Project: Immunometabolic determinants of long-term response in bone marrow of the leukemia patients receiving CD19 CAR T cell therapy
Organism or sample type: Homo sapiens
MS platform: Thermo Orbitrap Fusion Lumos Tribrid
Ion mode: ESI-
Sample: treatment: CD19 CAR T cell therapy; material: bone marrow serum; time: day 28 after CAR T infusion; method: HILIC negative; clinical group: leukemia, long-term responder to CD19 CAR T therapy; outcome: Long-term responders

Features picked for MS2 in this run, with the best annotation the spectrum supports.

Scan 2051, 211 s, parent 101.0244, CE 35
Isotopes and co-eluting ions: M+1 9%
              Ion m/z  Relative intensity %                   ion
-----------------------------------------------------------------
              41.0028                     7               C2HO-
              41.9982                     5
              55.0185                     8              C3H3O-
              57.0342                    20              C3H5O-
              59.0134                   100             C2H3O2-
              60.0168                    74
              73.0292                     4
              75.0953                     2
              84.9509                     5
             101.0238                     8 C4H5O3- (precursor)
-> Ion formula C4H5O3-; adduct and structure open. Estimated probability 1.00.

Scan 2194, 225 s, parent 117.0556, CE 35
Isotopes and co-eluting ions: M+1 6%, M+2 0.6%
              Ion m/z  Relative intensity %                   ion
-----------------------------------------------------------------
              41.0029                    16               C2HO-
              59.0135                   100             C2H3O2-
              71.0499                    21              C4H7O-
              99.9253                    41
             117.0552                    17 C5H9O3- (precursor)
-> Ion formula C5H9O3-; adduct and structure open. Estimated probability 0.99.

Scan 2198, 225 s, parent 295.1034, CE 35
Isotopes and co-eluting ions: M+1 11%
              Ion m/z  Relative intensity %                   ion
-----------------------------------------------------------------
              59.0134                    25             C2H3O2-
              71.0135                     2
              71.0498                     4              C4H7O-
              75.0083                     2
             116.9280                     4
             117.0552                   100             C5H9O3-
-> Ion formula C11H19O9-; adduct and structure open. Estimated probability 0.96.

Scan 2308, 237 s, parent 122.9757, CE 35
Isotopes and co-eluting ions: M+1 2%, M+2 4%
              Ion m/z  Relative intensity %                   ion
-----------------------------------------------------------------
              44.9978                     2
              59.0134                     3
              64.9699                     3
              79.9569                   100
              94.9804                    19             CH3O3S-
             122.9752                    11 C2H3O4S- (precursor)
-> Likely formula C2H4O4S ([M-H]-, ion C2H3O4S-). Likely class: Organic sulfonic acids and derivatives. Estimated probability 1.00.
Structure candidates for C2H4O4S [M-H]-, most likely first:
Sulfoacetaldehyde, O=CCS(=O)(=O)O (48%)
oxirane-2-sulfonic acid, O=S(=O)(O)C1CO1 (4%)
something else (48%)

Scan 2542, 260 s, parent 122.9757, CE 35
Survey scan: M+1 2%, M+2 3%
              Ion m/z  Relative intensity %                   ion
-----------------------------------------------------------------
              44.9978                     2
              59.0134                     2
              64.9699                     3
              79.9569                   100
              94.9804                    17             CH3O3S-
             122.9752                    12 C2H3O4S- (precursor)
-> Likely formula C2H4O4S ([M-H]-, ion C2H3O4S-). Likely class: Organic sulfonic acids and derivatives. Estimated probability 1.00.
Structure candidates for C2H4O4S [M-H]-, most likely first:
Sulfoacetaldehyde, O=CCS(=O)(=O)O (48%)
oxirane-2-sulfonic acid, O=S(=O)(O)C1CO1 (4%)
something else (48%)

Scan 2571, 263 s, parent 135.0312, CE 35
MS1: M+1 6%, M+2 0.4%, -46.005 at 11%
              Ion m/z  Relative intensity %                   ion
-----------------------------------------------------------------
              65.0141                    31              C3HN2-
              66.0094                    12
              92.0249                   100             C4H2N3-
             135.0306                    29 C5H3N4O- (precursor)
-> Ion formula C5H3N4O-; adduct and structure open. Likely class: Imidazopyrimidines. Estimated probability 1.00.

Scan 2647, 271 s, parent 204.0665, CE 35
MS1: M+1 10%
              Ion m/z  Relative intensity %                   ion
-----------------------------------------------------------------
              59.0134                    22
              72.9927                    68              C2HO3-
              75.0083                    18             C2H3O3-
             116.0500                   100 C8H6N- (piece *c1c[nH]c2ccccc12)
             128.0499                    52 C9H6N- (piece *Cc1c[nH]c2ccccc12)
             130.0656                    68 C9H8N- (piece *Cc1c[nH]c2ccccc12)
             142.0656                    51             C10H8N-
             158.0605                    95            C10H8NO-
             186.0554                    19           C11H8NO2-
             204.0657                    45 C11H10NO3- (precursor)
-> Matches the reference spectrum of Indolelactic acid. Formula C11H11NO3, ion [M-H]-, structure O=C(O)C(O)Cc1c[nH]c2ccccc12. Belongs to Organoheterocyclic compounds / Indoles and derivatives.

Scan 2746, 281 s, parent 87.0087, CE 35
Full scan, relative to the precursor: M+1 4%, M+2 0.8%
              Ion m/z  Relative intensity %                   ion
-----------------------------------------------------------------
              41.0029                    39               C2HO-
              43.0185                    70              C2H3O-
              59.0134                     4             C2H3O2-
              87.0083                   100 C3H3O3- (precursor)
-> Ion formula C3H3O3-; adduct and structure open. Possibly formed in the source. Estimated probability 1.00.

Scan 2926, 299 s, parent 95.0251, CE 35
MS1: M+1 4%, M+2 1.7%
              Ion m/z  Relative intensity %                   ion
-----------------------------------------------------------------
              40.0188                    35              C2H2N-
              50.0032                     9                C3N-
              65.0141                     3
              66.0220                     3
              67.0298                   100             C3H3N2-
              68.0138                     2
              76.9696                    28
              79.9569                    17
              95.0246                    94 C4H3N2O- (precursor)
-> Likely formula C4H4N2O ([M-H]-, ion C4H3N2O-). Estimated probability 0.99.
Structure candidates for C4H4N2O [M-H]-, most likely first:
1H-imidazole-5-carbaldehyde, O=Cc1cnc[nH]1 (24%)
2-Hydroxypyrazine, O=c1cncc[nH]1 (3%)
something else (73%)

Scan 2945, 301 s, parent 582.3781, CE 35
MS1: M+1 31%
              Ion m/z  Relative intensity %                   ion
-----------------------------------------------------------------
              78.9586                     3                O3P-
              87.0083                    12
             224.0685                     7          C7H15NO5P-
             283.2630                   100           C18H35O2-
             508.3392                    14
-> [M+CH3COO]- of LPC 18:0, C26H54NO7P; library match, given at the level the spectrum supports. Belongs to lysophosphatidylcholine.

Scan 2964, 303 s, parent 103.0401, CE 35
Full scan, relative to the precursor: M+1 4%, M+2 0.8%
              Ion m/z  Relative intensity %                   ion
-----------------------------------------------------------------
              41.0029                     2
              41.9981                    10
              43.0015                     5
              55.0185                    12              C3H3O-
              57.0342                     5              C3H5O-
              59.0134                     7             C2H3O2-
              73.0291                   100             C3H5O2-
             103.0396                    11 C4H7O3- (precursor)
-> Ion formula C4H7O3-; adduct and structure open. Estimated probability 1.00.

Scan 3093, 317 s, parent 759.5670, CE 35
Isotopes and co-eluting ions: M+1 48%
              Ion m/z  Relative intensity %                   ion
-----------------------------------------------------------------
              78.9586                    88                O3P-
             122.9847                     3
             168.0424                   100          C4H11NO4P-
             685.5275                    63        C38H74N2O6P-
-> Likely formula C39H77N2O6P ([M+CH3COO]-, ion C41H80N2O8P-). Likely class: Sphingolipids. Estimated probability 1.00.

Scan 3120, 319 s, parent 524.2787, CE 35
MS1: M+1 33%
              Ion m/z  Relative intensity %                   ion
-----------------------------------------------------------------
              78.9586                    39                O3P-
             140.0112                    27           C2H7NO4P-
             152.9952                     8            C3H6O5P-
             196.0372                    80          C5H11NO5P-
             214.0477                    26          C5H13NO6P-
             229.1954                    10             C17H25-
             283.2419                    56             C21H31-
             299.2582                     5           C18H35O3-
             327.2319                   100           C22H31O2-
             524.2769                    31 C27H43NO7P- (precursor)
-> LPE 22:6, C27H44NO7P, [M-H]-; lysophosphatidylethanolamine by its class-specific fragments.

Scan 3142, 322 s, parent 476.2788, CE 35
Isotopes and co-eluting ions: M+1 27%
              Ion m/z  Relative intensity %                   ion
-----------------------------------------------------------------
              78.9586                     7                O3P-
             140.0112                     5           C2H7NO4P-
             196.0372                    14          C5H11NO5P-
             214.0477                     3
             279.2317                   100           C18H31O2-
             280.2351                     4
             476.2769                     7 C23H43NO7P- (precursor)
-> Lipid: LPE 18:2 (C23H44NO7P, [M-H]-).

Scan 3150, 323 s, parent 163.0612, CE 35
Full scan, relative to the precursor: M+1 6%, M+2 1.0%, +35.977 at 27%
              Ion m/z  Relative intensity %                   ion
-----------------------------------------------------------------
              41.0029                    23               C2HO-
              43.0185                    30              C2H3O-
              55.0185                    52              C3H3O-
              57.0342                    35              C3H5O-
              59.0134                   100             C2H3O2-
              71.0134                    66             C3H3O2-
              73.0291                    24             C3H5O2-
              83.0134                    25             C4H3O2-
              85.0290                    25             C4H5O2-
             101.0239                    63             C4H5O3-
-> Ion formula C6H11O5-; adduct and structure open. Likely class: Organooxygen compounds. Estimated probability 1.00.

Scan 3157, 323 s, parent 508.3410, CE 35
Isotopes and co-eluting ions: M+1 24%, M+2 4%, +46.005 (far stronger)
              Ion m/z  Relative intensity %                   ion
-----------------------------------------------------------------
              78.9586                     6                O3P-
             168.0424                     3
             224.0685                    10          C7H15NO5P-
             242.0790                     2
             283.2630                   100           C18H35O2-
             284.2664                     3
             508.3393                     7 C25H51NO7P- (precursor)
-> Ion formula C25H51NO7P-; adduct and structure open. Likely class: Glycerophospholipids. Estimated probability 1.00.

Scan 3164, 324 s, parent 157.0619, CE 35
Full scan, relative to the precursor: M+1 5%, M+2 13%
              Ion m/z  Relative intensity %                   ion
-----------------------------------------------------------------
              41.9981                    88                CNO-
              59.0134                   100             C2H3O2-
              67.0298                    23             C3H3N2-
              71.0247                     5            C2H3N2O-
              81.0454                    15             C4H5N2-
              97.0038                    16            C3HN2O2-
             109.0402                    92            C5H5N2O-
             114.0303                     7
             114.9335                     9
             157.0612                     5 C6H9N2O3- (precursor)
-> Likely formula C6H10N2O3 ([M-H]-, ion C6H9N2O3-). Likely class: Azoles. Estimated probability 0.98.
Structure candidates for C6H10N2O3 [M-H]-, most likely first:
1-(1H-imidazol-4-yl)propane-1,2,3-triol, OCC(O)C(O)c1c[nH]cn1 (48%)
1-(1H-pyrazol-4-yl)propane-1,2,3-triol, OCC(O)C(O)c1cn[nH]c1 (4%)
something else (48%)

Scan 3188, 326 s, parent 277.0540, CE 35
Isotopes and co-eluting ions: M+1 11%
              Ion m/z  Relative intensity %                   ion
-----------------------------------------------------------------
              68.9954                   100                CF3-
             112.9851                    85             C2F3O2-
-> Likely formula C6H12O5 ([M+CF3COO]-, ion C8H12F3O7-). Likely class: Organooxygen compounds. This ion alone may not settle the call. Estimated probability 0.93.

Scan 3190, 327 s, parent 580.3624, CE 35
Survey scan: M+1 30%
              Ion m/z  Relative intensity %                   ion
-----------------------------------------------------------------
              78.9586                     4                O3P-
             168.0424                     2
             224.0685                    10          C7H15NO5P-
             242.0791                     2
             281.2473                   100           C18H33O2-
             506.3234                    14         C25H49NO7P-
-> Ion formula C28H55NO9P-; adduct and structure open. Likely class: Glycerophospholipids. Estimated probability 1.00.

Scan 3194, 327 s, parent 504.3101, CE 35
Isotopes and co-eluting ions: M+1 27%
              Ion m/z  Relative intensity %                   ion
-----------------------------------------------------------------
              78.9586                     7                O3P-
             152.9952                     2
             168.0424                     3
             224.0685                    11          C7H15NO5P-
             242.0791                     2
             279.2318                   100           C18H31O2-
             280.2352                     3
             504.3084                     8 C25H47NO7P- (precursor)
-> Ion formula C25H47NO7P-; adduct and structure open. Likely class: Glycerophospholipids. Estimated probability 1.00.

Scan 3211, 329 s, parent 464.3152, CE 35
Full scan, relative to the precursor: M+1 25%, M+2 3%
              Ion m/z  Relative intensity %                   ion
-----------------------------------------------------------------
              78.9586                   100                O3P-
             122.0005                     5           C2H5NO3P-
             140.0112                    63           C2H7NO4P-
             152.9951                    10            C3H6O5P-
             196.0372                    91          C5H11NO5P-
             197.0410                     3
             255.2319                    11           C16H31O2-
             265.2521                     3
             267.2682                    52            C18H35O-
             464.3129                    42 C23H47NO6P- (precursor)
-> Ion formula C23H47NO6P-; adduct and structure open. Likely class: Glycerophospholipids. Estimated probability 1.00.

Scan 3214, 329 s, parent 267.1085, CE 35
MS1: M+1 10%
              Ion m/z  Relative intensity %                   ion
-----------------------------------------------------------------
              57.0342                     9              C3H5O-
              73.0291                     9             C3H5O2-
             103.0396                   100             C4H7O3-
-> Ion formula C10H19O8-; adduct and structure open. Estimated probability 0.99.
Structure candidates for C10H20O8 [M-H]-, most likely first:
CCC(O)C(=O)OCC(O)C(O)C(O)C(O)CO (in silico) (14%)
CC(O)CC(=O)OCC(O)C(O)C(O)C(O)CO (5%)
CC(C)(O)C(=O)OCC(O)C(O)C(O)C(O)CO (in silico) (4%)
something else (77%)

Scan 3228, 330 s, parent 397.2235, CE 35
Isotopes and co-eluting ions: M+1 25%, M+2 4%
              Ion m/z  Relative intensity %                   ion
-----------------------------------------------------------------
              57.0341                    16              C3H5O-
              59.0134                    26             C2H3O2-
              71.0134                    45             C3H3O2-
              72.9927                    21              C2HO3-
              75.0083                   100             C2H3O3-
              85.0290                    62             C4H5O2-
              87.0083                    19             C3H3O3-
              95.0134                     7             C5H3O2-
             113.0239                    46             C5H5O3-
             397.2225                    26 C21H33O7- (precursor)
-> Likely formula C21H34O7 ([M-H]-, ion C21H33O7-). Estimated probability 0.97.

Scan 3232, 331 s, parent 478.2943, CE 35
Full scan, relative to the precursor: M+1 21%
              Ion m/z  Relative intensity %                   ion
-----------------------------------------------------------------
              78.9589                    10                O3P-
             168.0429                     3
             196.0379                     3
             214.0484                     3
             224.0693                    10
             253.2171                   100           C16H29O2-
             254.2204                     3
             281.2482                    87           C18H33O2-
             282.2516                     3
             478.2938                    10 C23H45NO7P- (precursor)
-> Fragments are those of a lysophosphatidylethanolamine. Mass fits LPE 18:1, C23H46NO7P, as [M-H]-.

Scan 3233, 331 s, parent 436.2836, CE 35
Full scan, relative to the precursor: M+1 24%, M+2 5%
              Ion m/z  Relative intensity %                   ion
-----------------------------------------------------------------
              78.9586                   100                O3P-
             122.0006                     4
             140.0112                    56           C2H7NO4P-
             152.9952                     8            C3H6O5P-
             166.0266                     2
             196.0373                    65          C5H11NO5P-
             237.2219                     3
             239.2372                    46            C16H31O-
             375.2300                     3
             436.2824                    29 C21H43NO6P- (precursor)
-> Ion formula C21H43NO6P-; adduct and structure open. Likely class: Glycerophospholipids. Estimated probability 1.00.

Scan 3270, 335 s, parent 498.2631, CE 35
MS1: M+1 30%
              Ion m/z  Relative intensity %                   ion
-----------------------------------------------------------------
              59.0134                    12             C2H3O2-
              78.9586                    24                O3P-
             140.0112                    16           C2H7NO4P-
             196.0372                    43          C5H11NO5P-
             199.1696                    36           C12H23O2-
             214.0477                    12          C5H13NO6P-
             257.2265                    26             C19H29-
             301.2164                   100           C20H29O2-
             424.2459                     6
             498.2614                    20 C25H41NO7P- (precursor)
-> [M-H]- of LPE 20:5, C25H42NO7P (rule-based lipid annotation).

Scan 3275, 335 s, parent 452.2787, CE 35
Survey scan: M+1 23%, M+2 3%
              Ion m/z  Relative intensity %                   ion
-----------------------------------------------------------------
              78.9586                     7                O3P-
             140.0112                     5           C2H7NO4P-
             196.0373                    12          C5H11NO5P-
             214.0477                     2
             255.2319                   100           C16H31O2-
             256.2353                     4
             452.2773                     7 C21H43NO7P- (precursor)
-> LPE 16:0, C21H44NO7P, [M-H]-; lysophosphatidylethanolamine by its class-specific fragments.

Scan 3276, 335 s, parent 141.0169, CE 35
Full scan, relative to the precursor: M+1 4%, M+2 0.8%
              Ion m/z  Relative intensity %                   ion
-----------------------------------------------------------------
              59.0134                   100             C2H3O2-
-> Ion formula C4H6NaO4-; adduct and structure open. This ion alone may not settle the call. Estimated probability 0.93.

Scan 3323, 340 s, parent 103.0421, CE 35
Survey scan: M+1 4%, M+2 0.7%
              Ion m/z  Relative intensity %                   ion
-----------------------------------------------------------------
              55.0185                     2
              57.0342                   100              C3H5O-
              59.0134                     5             C2H3O2-
              73.0291                     8             C3H5O2-
             103.0396                    39 C4H7O3- (precursor)
-> Ion formula C4H7O3-; adduct and structure open. Estimated probability 0.92.

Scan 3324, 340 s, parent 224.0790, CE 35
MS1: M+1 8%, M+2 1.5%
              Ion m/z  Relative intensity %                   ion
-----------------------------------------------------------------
              59.0134                    34             C2H3O2-
              65.0141                    25              C3HN2-
              66.0094                    18
              92.0250                   100             C4H2N3-
             106.0279                    25            C4H2N4-•
             119.0357                    43             C5H3N4-
             120.0197                    24
             133.0150                    24
             150.0415                    40 C5H4N5O- (piece *n1cnc2c(=O)[nH]c(N)nc21)
             224.0782                    36 C8H10N5O3- (precursor)
-> Level 2: Acyclovir | C8H11N5O3 | [M-H]- | Nc1nc2c(ncn2COCCO)c(=O)[nH]1. Compound class: Organoheterocyclic compounds / Imidazopyrimidines.

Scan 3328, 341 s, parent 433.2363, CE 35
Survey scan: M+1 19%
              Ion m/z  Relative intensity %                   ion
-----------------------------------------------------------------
              78.9586                    32                O3P-
              96.9691                     3
             142.9435                     2
             152.9951                   100            C3H6O5P-
             171.0056                     3
             433.2351                     3 C21H38O7P- (precursor)
-> Likely formula C21H39O7P ([M-H]-, ion C21H38O7P-). Likely class: Glycerophospholipids. Estimated probability 1.00.

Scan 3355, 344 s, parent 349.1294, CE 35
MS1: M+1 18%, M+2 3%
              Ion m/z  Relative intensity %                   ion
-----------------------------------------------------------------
              61.9880                     2
              86.0006                     3
             103.0396                     5             C4H7O3-
             107.0497                    66              C7H7O-
             121.0653                     2
             151.0394                   100             C8H7O3-
             193.0498                     8            C10H9O4-
             224.0785                     3
             293.1377                     3
             349.1284                     9 C18H21O7- (precursor)
-> Tentative composition C18H21O7-. Estimated probability 0.85.

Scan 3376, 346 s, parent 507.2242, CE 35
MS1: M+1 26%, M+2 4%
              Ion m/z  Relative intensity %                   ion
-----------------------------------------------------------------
              59.0136                     8             C2H3O2-
              71.0136                     6             C3H3O2-
              75.0085                    12             C2H3O3-
              85.0292                     7             C4H5O2-
              97.0292                     5             C5H5O2-
             113.0242                    15             C5H5O3-
             175.0244                     4
             287.2011                   100           C19H27O2-
             331.1912                    16
             507.2229                    18 C26H35O10- (precursor)
-> Likely formula C26H36O10 ([M-H]-, ion C26H35O10-). Estimated probability 0.98.

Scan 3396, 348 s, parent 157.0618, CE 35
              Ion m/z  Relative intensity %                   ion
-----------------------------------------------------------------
              40.0189                     2
              41.9981                    12                CNO-
              59.0134                   100             C2H3O2-
              61.0177                     3
              67.0298                     8             C3H3N2-
              81.0454                     5             C4H5N2-
              97.0403                     2
              97.9308                     4
             109.0402                    30            C5H5N2O-
             114.9335                     7
-> Likely formula C6H10N2O3 ([M-H]-, ion C6H9N2O3-). Likely class: Azoles. Estimated probability 0.99.
Structure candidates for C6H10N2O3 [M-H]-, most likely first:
1-(1H-imidazol-4-yl)propane-1,2,3-triol, OCC(O)C(O)c1c[nH]cn1 (48%)
1-(1H-pyrazol-4-yl)propane-1,2,3-triol, OCC(O)C(O)c1cn[nH]c1 (4%)
something else (48%)

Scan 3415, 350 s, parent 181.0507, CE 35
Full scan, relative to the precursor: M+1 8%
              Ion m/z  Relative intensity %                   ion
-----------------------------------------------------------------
              41.9981                    66
              44.9978                    20               CHO2-
              59.0134                    18
              72.9927                    90              C2HO3-
             107.0497                    19              C7H7O-
             119.0497                    75              C8H7O-
             134.0367                    35            C8H6O2-•
             135.0445                   100             C8H7O2-
             163.0394                    48             C9H7O3-
             181.0499                    22 C9H9O4- (precursor)
-> C9H10O4, [M-H]-: Hydroxyphenyllactic acid or an isomer (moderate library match). O=C(O)C(O)Cc1ccc(O)cc1 Could also be 4-Hydroxyphenyllactic acid (CC(O)(C(=O)O)c1ccc(O)cc1). Class: Phenylpropanoids and polyketides > Phenylpropanoic acids.

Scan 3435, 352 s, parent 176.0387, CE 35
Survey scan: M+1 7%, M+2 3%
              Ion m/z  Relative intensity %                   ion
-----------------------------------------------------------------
              46.9957                   100               CH3S-
              70.0294                     3             C3H4NO-
              84.0450                     7             C4H6NO-
              98.0242                    16            C4H4NO2-
             128.0347                     4            C5H6NO3-
-> [M-H]-, C6H11NO3S, CSCCC(N=CO)C(=O)O, N-formyl-l-methionine [level 2]. Compound class: Organic acids and derivatives > Carboxylic acids and derivatives.

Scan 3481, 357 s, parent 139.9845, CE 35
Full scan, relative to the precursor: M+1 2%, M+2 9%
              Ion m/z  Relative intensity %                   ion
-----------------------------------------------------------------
              41.9981                     7                CNO-
              73.0513                     5
              76.0223                    12             C2H6NS-
              95.9340                   100
             137.9335                     6
             139.9839                    21 C2H6NO2S2- (precursor)
-> Likely formula C2H7NO2S2 ([M-H]-, ion C2H6NO2S2-). Estimated probability 0.94.
Structure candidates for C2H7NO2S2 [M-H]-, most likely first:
Thiotaurine, NCCS(=O)(O)=S (22%)
[hydroxysulfonothioyl(methyl)amino]methane, CN(C)S(=O)(O)=S (6%)
something else (72%)

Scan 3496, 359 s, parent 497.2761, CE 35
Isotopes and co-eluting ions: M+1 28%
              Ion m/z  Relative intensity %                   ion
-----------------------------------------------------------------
              59.0134                    34             C2H3O2-
              71.0134                    58             C3H3O2-
              72.9927                    19              C2HO3-
              75.0083                   100             C2H3O3-
              85.0290                    94             C4H5O2-
              87.0083                    27             C3H3O3-
             113.0238                    93             C5H5O3-
             140.9752                    22
             321.2426                    75           C20H33O3-
             497.2742                    62 C26H41O9- (precursor)
-> Likely formula C26H42O9 ([M-H]-, ion C26H41O9-). Estimated probability 0.91.
